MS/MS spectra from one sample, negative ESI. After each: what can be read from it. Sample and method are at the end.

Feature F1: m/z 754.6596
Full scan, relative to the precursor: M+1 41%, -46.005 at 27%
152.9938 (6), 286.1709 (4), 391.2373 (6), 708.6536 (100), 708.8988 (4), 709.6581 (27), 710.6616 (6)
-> Composition C45H88NO7-; not identified further. Class: Sphingolipids. Confidence 1.00. RT = 6.2 min CE 20.
Annotated peaks: 708.6536 C44H86NO5- loss of CH2O2

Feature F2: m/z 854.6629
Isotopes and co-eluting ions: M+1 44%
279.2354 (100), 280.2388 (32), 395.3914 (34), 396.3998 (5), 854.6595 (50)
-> Lipid: PE 18:2_26:0 (C49H94NO8P, [M-H]-). Chain lengths come from the fragments; sn-positions and double-bond positions are open. RT = 6.6 min CE 20.
Annotated peaks: 395.3914 C26H51O2-; 854.6595 C49H93NO8P- (precursor)

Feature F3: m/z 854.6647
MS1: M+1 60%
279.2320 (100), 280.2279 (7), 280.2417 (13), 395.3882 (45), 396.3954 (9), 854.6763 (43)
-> Ion C49H93NO8P-, likely [M-H]- of C49H94NO8P; structure open. Class: Glycerophospholipids. Confidence 0.99. RT = 6.5 min CE 20.
Annotated peaks: 279.2320 C18H31O2-; 280.2279 C17H30NO2-; 395.3882 C26H51O2-

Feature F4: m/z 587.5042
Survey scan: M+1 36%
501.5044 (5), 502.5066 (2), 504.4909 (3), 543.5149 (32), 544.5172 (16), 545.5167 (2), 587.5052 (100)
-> Ion C38H67O4-, likely [M-H]- of C38H68O4; structure open. Class: Organooxygen compounds. Confidence 0.97. RT = 6.6 min CE 20.
Annotated peaks: 501.5044 C35H65O- loss of C3H2O3; 543.5149 C37H67O2- loss of CO2; 587.5052 C38H67O4- (precursor)
Structure candidates for C38H68O4 [M-H]-, most likely first: 11% CCCCCCCCCCCCCCCCCCCCCCCCCCCCCCCC(=O)c1c(O)cc(O)cc1O (in silico); 89% other

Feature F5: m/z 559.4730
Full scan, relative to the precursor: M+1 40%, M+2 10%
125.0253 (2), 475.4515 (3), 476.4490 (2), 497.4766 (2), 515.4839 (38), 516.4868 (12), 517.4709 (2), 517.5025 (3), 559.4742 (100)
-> Ion C36H63O4-, likely [M-H]- of C36H64O4; structure open. Class: Organooxygen compounds. Confidence 0.97. RT = 6.1 min CE 20.
Annotated peaks: 125.0253 C6H5O3-; 475.4515 C32H59O2- loss of C4H4O2; 515.4839 C35H63O2- loss of CO2; 559.4742 C36H63O4- (precursor)

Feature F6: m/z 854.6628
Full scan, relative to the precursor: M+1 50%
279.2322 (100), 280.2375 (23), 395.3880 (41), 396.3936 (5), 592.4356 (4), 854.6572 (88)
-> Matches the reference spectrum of PE 18:2_26:0: C49H94NO8P, ion [M-H]-. Belongs to phosphatidylethanolamine. RT = 6.6 min CE 20.
Annotated peaks: 279.2322 C18H31O2-; 395.3880 C26H51O2-; 592.4356 C31H63NO7P-; 854.6572 C49H93NO8P- (precursor)

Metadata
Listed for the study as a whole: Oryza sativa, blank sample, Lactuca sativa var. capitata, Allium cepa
Instrument: Waters Xevo G2 Q-Tof
This injection: organism: Luffa aegyptiaca; growth med: soil (promix and vermiculite); cultivar: Futohetima
Title: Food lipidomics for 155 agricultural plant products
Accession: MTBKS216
